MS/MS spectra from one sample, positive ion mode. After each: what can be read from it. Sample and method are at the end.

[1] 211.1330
{"msms": {"57.034": [18, "C3H5O+"], "71.050": [31, "C4H7O+"], "81.070": [23, "C6H9+"], "93.070": [17, "C7H9+"], "95.086": [67, "C7H11+"], "97.065": [18, "C6H9O+"], "99.044": [32, "C5H7O2+"], "105.070": [23, "C8H9+"], "107.086": [14, "C8H11+"], "109.065": [16, "C7H9O+"], "121.065": [20, "C8H9O+ (loss of C4H10O2)"], "123.080": [18, "C8H11O+ (loss of C4H8O2)"], "125.060": [100, "C7H9O2+ (loss of C5H10O)"], "133.101": [19, "C10H13+ (loss of C2H6O3)"], "147.117": [18, "C11H15+ (loss of CH2O2 + H2O)"], "165.128": [40, "C11H17O+ (loss of CH2O2)"], "175.112": [22, "C12H15O+ (loss of 2 H2O)"], "179.070": 16, "183.138": [15, "C11H19O2+ (loss of CO)"], "193.086": 18, "193.122": [60, "C12H17O2+ (loss of H2O)"], "211.133": [31, "C12H19O3+ precursor"]}}
Ion formula C12H19O3+; adduct and structure open. Confidence 1.00. Retention 159 s.

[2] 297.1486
{"msms": {"71.049": [6, "C4H7O+"], "95.049": [5, "C6H7O+"], "99.044": [7, "C5H7O2+"], "103.054": [6, "C8H7+"], "107.049": [43, "C7H7O+"], "107.086": [5, "C8H11+"], "111.081": [4, "C7H11O+"], "121.065": [4, "C8H9O+"], "123.044": [5, "C7H7O2+"], "131.049": [44, "C9H7O+"], "132.057": [23, "C9H8O+•"], "133.065": [100, "C9H9O+"], "145.065": [4, "C10H9O+"], "149.060": [9, "C9H9O2+"], "159.081": [7, "C11H11O+"], "177.091": [10, "C11H13O2+"], "185.096": [6, "C13H13O+"], "199.075": [15, "C13H11O2+ (loss of C6H10O)"], "211.076": [19, "C14H11O2+ (loss of C5H10O)"], "225.091": [10, "C15H13O2+ (loss of C4H8O)"], "237.091": [32, "C16H13O2+ (loss of C3H8O)"], "279.139": [39, "C19H19O2+ (loss of H2O)"]}}
Ion formula C19H21O3+; adduct and structure open. Confidence 1.00. Retention 152 s.

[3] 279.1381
{"msms": {"79.055": [3, "C6H7+"], "107.049": [11, "C7H7O+"], "109.029": [4, "C6H5O2+"], "115.054": [3, "C9H7+"], "116.062": 5, "117.070": [9, "C9H9+"], "123.044": [4, "C7H7O2+"], "129.070": [5, "C10H9+"], "131.049": [9, "C9H7O+"], "132.057": 4, "133.065": [3, "C9H9O+"], "135.080": [8, "C9H11O+"], "145.065": [6, "C10H9O+"], "170.109": 3, "199.076": [9, "C13H11O2+ (loss of C6H8)"], "211.076": [58, "C14H11O2+ (loss of C5H8)"], "223.076": [7, "C15H11O2+ (loss of C4H8)"], "225.091": [62, "C15H13O2+ (loss of C4H6)"], "237.091": [61, "C16H13O2+ (loss of C3H6)"], "251.107": [3, "C17H15O2+ (loss of C2H4)"], "261.128": [4, "C19H17O+ (loss of H2O)"], "279.138": [100, "C19H19O2+ precursor"]}}
Ion formula C19H19O2+; adduct and structure open. Confidence 0.99. Retention 159 s.

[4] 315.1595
{"msms": {"71.049": [8, "C4H7O+"], "81.034": [10, "C5H5O+"], "97.029": [10, "C5H5O2+"], "99.044": [9, "C5H7O2+"], "105.033": [11, "C7H5O+"], "107.049": [17, "C7H7O+"], "111.080": [10, "C7H11O+"], "121.101": [10, "C9H13+"], "123.044": [13, "C7H7O2+"], "125.096": [9, "C8H13O+"], "131.049": [14, "C9H7O+"], "149.060": [26, "C9H9O2+"], "151.039": [10, "C8H7O3+"], "153.019": [73, "C7H5O4+"], "173.096": [10, "C12H13O+"], "177.090": 9, "211.075": [65, "C14H11O2+"], "225.092": [40, "C15H13O2+ (loss of C4H10O2)"], "237.091": [30, "C16H13O2+ (loss of C3H10O2)"], "279.138": [100, "C19H19O2+ (loss of 2 H2O)"], "312.793": 15, "312.826": 13}}
Ion formula C19H23O4+; adduct and structure open. Confidence 1.00. Retention 160 s.
Structure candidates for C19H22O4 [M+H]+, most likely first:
  0.17 Oc1ccc2cc1Oc1ccc(cc1)CCC(O)CC(O)CC2
  0.05 Oc1ccc2cc1-c1cc(ccc1O)CCC(O)CC(O)CC2
  0.04 Oc1ccc2cc1Oc1ccc(cc1)C(O)CC(O)CCCC2
  0.74 none of these

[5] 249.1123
{"msms": {"128.062": [3, "C10H8+•"], "129.070": [9, "C10H9+"], "131.086": [13, "C10H11+"], "141.070": [3, "C11H9+"], "143.086": [3, "C11H11+"], "144.057": 2, "145.065": [3, "C10H9O+"], "157.065": [5, "C11H9O+ (loss of C3H8O3)"], "159.081": [26, "C11H11O+ (loss of C3H6O3)"], "161.096": [8, "C11H13O+ (loss of C3H4O3)"], "170.073": [3, "C12H10O+•"], "171.081": [5, "C12H11O+ (loss of C2H6O3)"], "173.060": [3, "C11H9O2+ (loss of C3H8O2)"], "187.076": [19, "C12H11O2+ (loss of C2H6O2)"], "189.091": [10, "C12H13O2+ (loss of C2H4O2)"], "199.075": [3, "C13H11O2+ (loss of CH6O2)"], "204.078": [11, "C12H12O3+•"], "216.078": [4, "C13H12O3+•"], "219.102": [2, "C13H15O3+ (loss of CH2O)"], "221.117": [4, "C13H17O3+ (loss of CO)"], "231.102": [8, "C14H15O3+ (loss of H2O)"], "249.113": [100, "C14H17O4+ precursor"]}}
Ion formula C14H17O4+; adduct and structure open. Confidence 1.00. Retention 156 s.

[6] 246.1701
{"msms": {"71.050": [6, "C4H7O+"], "73.065": 2, "81.070": 3, "93.070": 3, "95.086": [19, "C7H11+"], "107.086": 3, "113.060": 2, "121.065": [4, "C8H9O+"], "123.081": [10, "C8H11O+"], "125.060": [21, "C7H9O2+"], "133.102": 3, "141.092": 2, "147.117": [4, "C11H15+ (loss of CH9NO4)"], "165.128": [11, "C11H17O+ (loss of CH7NO3)"], "175.112": [7, "C12H15O+ (loss of H9NO3)"], "183.138": [6, "C11H19O2+ (loss of CH5NO2)"], "193.122": [39, "C12H17O2+ (loss of 2 H2O + NH3)"], "211.133": [100, "C12H19O3+ (loss of H2O + NH3)"], "246.170": [4, "C12H24NO4+ precursor"]}}
Ion formula C12H24NO4+; adduct and structure open. Confidence 1.00. Retention 160 s.

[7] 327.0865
{"msms": {"123.044": [16, "C7H7O2+"], "147.044": [18, "C9H7O2+"], "163.039": [8, "C9H7O3+"], "165.055": 2, "175.039": [100, "C10H7O3+"], "177.055": [15, "C10H9O3+"], "189.055": [14, "C11H9O3+"], "205.050": [17, "C11H9O4+"], "217.050": [9, "C12H9O4+"], "309.076": [8, "C18H13O5+ (loss of H2O)"], "327.087": [45, "C18H15O6+ precursor"]}}
Ion formula C18H15O6+; adduct and structure open. Confidence 1.00. Retention 156 s.

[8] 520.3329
{"msms": {"74.964": 3, "87.044": [10, "C4H7O2+"], "89.060": [100, "C4H9O2+ from *CCOCCO"], "91.894": 3, "107.071": 2, "133.086": [56, "C6H13O3+ from *CCOCCOCCO"], "140.178": 2, "177.112": [10, "C8H17O4+ from *CCOCCOCCOCCO"], "471.071": 2}}
[M+NH4]+ of C22H46O12: undecaethylene glycol, OCCOCCOCCOCCOCCOCCOCCOCCOCCOCCOCCO. Confidence 0.96. Retention 158 s.
Structure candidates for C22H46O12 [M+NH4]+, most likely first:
  0.96 undecaethylene glycol, OCCOCCOCCOCCOCCOCCOCCOCCOCCOCCOCCO
  0.04 none of these

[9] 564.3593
{"msms": {"74.024": 5, "87.044": [13, "C4H7O2+"], "89.060": [100, "C4H9O2+ from *CCOCCO"], "91.891": 7, "133.086": [57, "C6H13O3+ from *CCOCCOCCO"], "167.071": [9, "C9H11O3+"], "177.112": [11, "C8H17O4+ from *CCOCCOCCOCCO"], "203.993": 7, "371.334": 6, "454.379": 7, "559.108": 7}}
[M+NH4]+ of C24H50O13: dodecaethylene glycol, OCCOCCOCCOCCOCCOCCOCCOCCOCCOCCOCCOCCO. Class: Organooxygen compounds. Confidence 0.94. Retention 162 s.
Structure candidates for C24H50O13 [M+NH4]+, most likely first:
  0.94 dodecaethylene glycol, OCCOCCOCCOCCOCCOCCOCCOCCOCCOCCOCCOCCO
  0.06 none of these

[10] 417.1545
{"msms": {"117.070": 3, "145.065": [5, "C10H9O+"], "167.070": [100, "C9H11O3+"], "173.060": [18, "C11H9O2+"], "181.050": [19, "C9H9O4+"], "205.086": [6, "C12H13O3+"], "233.081": [7, "C13H13O4+"], "235.096": [5, "C13H15O4+"], "387.143": [9, "C21H23O7+ (loss of CH2O)"], "417.153": [15, "C22H25O8+ precursor"]}}
Ion formula C22H25O8+; adduct and structure open. Class: Furanoid lignans. Confidence 0.99. Retention 158 s.

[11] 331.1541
{"msms": {"123.044": [12, "C7H7O2+"], "137.060": [46, "C8H9O2+"], "149.060": [12, "C9H9O2+"], "151.039": [13, "C8H7O3+"], "151.076": [100, "C9H11O2+"], "163.075": [22, "C10H11O2+"], "179.034": [15, "C9H7O4+"], "189.091": [30, "C12H13O2+"], "207.102": [10, "C12H15O3+"], "211.076": [12, "C14H11O2+"], "227.106": [23, "C15H15O2+"], "237.091": [9, "C16H13O2+ (loss of C3H10O3)"], "249.091": [10, "C17H13O2+ (loss of C2H10O3)"], "253.086": [11, "C16H13O3+ (loss of C3H10O2)"], "253.123": [11, "C17H17O2+ (loss of C2H6O3)"], "255.102": [30, "C16H15O3+ (loss of C3H8O2)"], "259.111": [9, "C19H15O+ (loss of H8O4)"], "277.123": [15, "C19H17O2+ (loss of 3 H2O)"], "285.114": 9, "287.129": 30, "303.087": 14, "313.143": [9, "C19H21O4+ (loss of H2O)"]}}
Ion formula C19H23O5+; adduct and structure open. Confidence 1.00. Retention 157 s.

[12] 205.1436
{"msms": {"81.070": [10, "C6H9+"], "95.086": [13, "C7H11+"], "97.065": [79, "C6H9O+"], "123.081": [15, "C8H11O+ (loss of C2H10O3)"], "141.091": [100, "C8H13O2+ (loss of C2H8O2)"]}}
Likely formula C10H20O4 ([M+H]+, ion C10H21O4+). Confidence 0.99. Retention 156 s.

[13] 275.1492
{"msms": {"57.034": [11, "C3H5O+"], "65.919": 5, "67.055": [38, "C5H7+"], "69.000": 4, "81.070": [6, "C6H9+"], "93.070": [6, "C7H9+"], "95.085": [11, "C7H11+"], "97.065": [8, "C6H9O+"], "109.065": [6, "C7H9O+"], "109.101": [100, "C8H13+"], "111.081": [8, "C7H11O+"], "119.086": [23, "C9H11+"], "137.096": [13, "C9H13O+"], "153.091": [8, "C9H13O2+"], "155.107": [67, "C9H15O2+"], "173.117": [95, "C9H17O3+"], "189.128": 21, "229.143": [7, "C12H21O4+ (loss of CH2O2)"], "275.149": [47, "C13H23O6+ precursor"]}}
Best ion formula, uncertain: C13H23O6+. Confidence 0.88. Retention 162 s.

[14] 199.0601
{"msms": {"71.049": 7, "85.029": 2, "93.070": 6, "95.049": [26, "C6H7O+"], "97.065": 2, "101.035": 3, "107.086": 5, "111.081": 4, "123.044": [17, "C7H7O2+ (loss of C2H4O3)"], "135.081": 8, "139.075": 3, "140.047": [100, "C7H8O3+•"], "153.092": 3, "155.070": [22, "C8H11O3+ (loss of CO2)"], "163.076": 4, "171.077": 2, "181.050": [5, "C9H9O4+ (loss of H2O)"], "181.086": 6}}
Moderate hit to Syringic acid, COc1cc(C(=O)O)cc(OC)c1O; C9H10O5 as [M+H]+. The formula is firmer than the structure. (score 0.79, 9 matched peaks). Retention 154 s.

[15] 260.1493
{"msms": {"93.070": 3, "99.044": [9, "C5H7O2+"], "101.060": [10, "C5H9O2+"], "119.085": [7, "C9H11+"], "123.081": [10, "C8H11O+"], "125.096": 3, "129.055": [9, "C6H9O3+"], "137.096": [5, "C9H13O+"], "141.091": 3, "147.081": [10, "C10H11O+"], "149.097": 4, "151.112": [5, "C10H15O+"], "161.096": [14, "C11H13O+ (loss of CH9NO4)"], "165.092": [14, "C10H13O2+ (loss of C2H9NO3)"], "167.107": [4, "C10H15O2+ (loss of C2H7NO3)"], "179.107": [24, "C11H15O2+ (loss of CH7NO3)"], "183.102": [59, "C10H15O3+ (loss of C2H7NO2)"], "189.091": [10, "C12H13O2+ (loss of H9NO3)"], "207.102": [100, "C12H15O3+ (loss of 2 H2O + NH3)"], "207.138": 6, "225.112": [23, "C12H17O4+ (loss of H2O + NH3)"], "243.123": [73, "C12H19O5+ (loss of NH3)"]}}
Likely formula C12H18O5 ([M+NH4]+, ion C12H22NO5+). Confidence 0.98. Retention 160 s.
Structure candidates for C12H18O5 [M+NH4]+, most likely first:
  0.09 O=C(O)CC1CCC2OC3CC2(CCC3O)O1
  0.04 8-hydroxy-2,7-dimethyldeca-2,4-dienedioic acid, CC(=CC=CCC(C)C(O)CC(=O)O)C(=O)O
  0.87 none of these

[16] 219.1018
{"msms": {"55.055": [6, "C4H7+"], "97.101": 4, "101.060": [4, "C5H9O2+"], "129.070": [11, "C10H9+ (loss of C3H6O3)"], "131.086": [27, "C10H11+ (loss of C3H4O3)"], "141.070": [12, "C11H9+ (loss of C2H6O3)"], "145.101": [4, "C11H13+ (loss of C2H2O3)"], "157.065": [14, "C11H9O+ (loss of C2H6O2)"], "158.073": 6, "159.081": [29, "C11H11O+ (loss of C2H4O2)"], "161.097": [4, "C11H13O+ (loss of C2H2O2)"], "169.065": [8, "C12H9O+ (loss of CH6O2)"], "170.073": 4, "173.097": [4, "C12H13O+ (loss of CH2O2)"], "174.068": [35, "C11H10O2+•"], "175.076": [8, "C11H11O2+ (loss of C2H4O)"], "177.090": 5, "186.068": [8, "C12H10O2+•"], "189.091": [81, "C12H13O2+ (loss of CH2O)"], "191.107": [6, "C12H15O2+ (loss of CO)"], "201.091": [30, "C13H13O2+ (loss of H2O)"], "219.102": [100, "C13H15O3+ precursor"]}}
Ion formula C13H15O3+; adduct and structure open. Confidence 1.00. Retention 153 s.

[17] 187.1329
{"msms": {"55.018": 3, "81.070": [17, "C6H9+"], "85.029": 2, "95.086": [20, "C7H11+ (loss of C3H8O3)"], "97.065": [100, "C6H9O+ (loss of C4H10O2)"], "123.081": [20, "C8H11O+ (loss of C2H8O2)"], "141.091": [84, "C8H13O2+ (loss of C2H6O)"]}}
Ion formula C10H19O3+; adduct and structure open. Confidence 1.00. Retention 155 s.

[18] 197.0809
{"msms": {"79.055": [6, "C6H7+"], "81.070": [9, "C6H9+"], "91.054": [15, "C7H7+"], "95.049": [7, "C6H7O+"], "107.049": 4, "109.065": [49, "C7H9O+ (loss of C3H4O3)"], "119.049": [5, "C8H7O+ (loss of C2H6O3)"], "123.044": 4, "123.080": 3, "125.060": 3, "133.029": [17, "C8H5O2+ (loss of C2H8O2)"], "133.101": 3, "137.060": [100, "C8H9O2+ (loss of C2H4O2)"], "137.095": 3, "151.039": [5, "C8H7O3+ (loss of C2H6O)"], "151.112": 4, "153.091": 4, "155.070": [4, "C8H11O3+ (loss of C2H2O)"], "165.055": [42, "C9H9O3+ (loss of CH4O)"], "179.071": 3, "179.107": 4, "197.081": [14, "C10H13O4+ precursor"]}}
Ion formula C10H13O4+; adduct and structure open. Confidence 1.00. Retention 162 s.

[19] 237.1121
{"msms": {"71.049": [5, "C4H7O+"], "95.049": [10, "C6H7O+"], "99.044": [26, "C5H7O2+"], "109.065": [10, "C7H9O+"], "121.065": [6, "C8H9O+"], "127.075": [8, "C7H11O2+"], "129.070": [6, "C10H9+"], "131.086": [23, "C10H11+"], "137.096": [10, "C9H13O+"], "141.070": [8, "C11H9+ (loss of C2H8O4)"], "144.057": 9, "149.096": [9, "C10H13O+ (loss of C3H4O3)"], "159.081": [40, "C11H11O+ (loss of C2H6O3)"], "174.067": 6, "177.091": [10, "C11H13O2+ (loss of C2H4O2)"], "187.075": [33, "C12H11O2+ (loss of CH6O2)"], "189.091": [24, "C12H13O2+ (loss of CH4O2)"], "191.107": [6, "C12H15O2+ (loss of CH2O2)"], "201.092": [10, "C13H13O2+ (loss of 2 H2O)"], "207.102": [9, "C12H15O3+ (loss of CH2O)"], "219.102": [100, "C13H15O3+ (loss of H2O)"], "237.111": [21, "C13H17O4+ precursor"]}}
Likely formula C13H16O4 ([M+H]+, ion C13H17O4+). Confidence 0.85. Retention 157 s.
Structure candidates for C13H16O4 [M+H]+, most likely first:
  0.32 COc1cc(C2OCC3COCC32)ccc1O
  0.11 COc1cc(C23COCC2COC3)ccc1O
  0.57 none of these

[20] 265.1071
{"msms": {"85.065": 4, "99.044": [7, "C5H7O2+"], "115.054": 2, "117.070": [15, "C9H9+"], "121.101": 3, "131.085": 2, "145.065": [51, "C10H9O+"], "147.080": 3, "155.060": 3, "159.081": 3, "161.096": 3, "173.060": [100, "C11H9O2+ (loss of C3H8O3)"], "175.076": 3, "187.075": 3, "190.063": [25, "C11H10O3+•"], "191.071": [7, "C11H11O3+ (loss of C3H6O2)"], "203.070": [14, "C12H11O3+ (loss of C2H6O2)"], "205.086": [58, "C12H13O3+ (loss of C2H4O2)"], "217.086": [48, "C13H13O3+ (loss of CH4O2)"], "235.097": [6, "C13H15O4+ (loss of CH2O)"], "247.133": 3, "265.106": [6, "C14H17O5+ precursor"]}}
Ion formula C14H17O5+; adduct and structure open. Confidence 1.00. Retention 155 s.

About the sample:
Organism: Homo sapiens
Acquired on: Q Exactive
Study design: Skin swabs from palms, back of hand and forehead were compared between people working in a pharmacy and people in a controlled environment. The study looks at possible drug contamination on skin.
Material: skin swab
Data set: Pharm vs Control Skin study
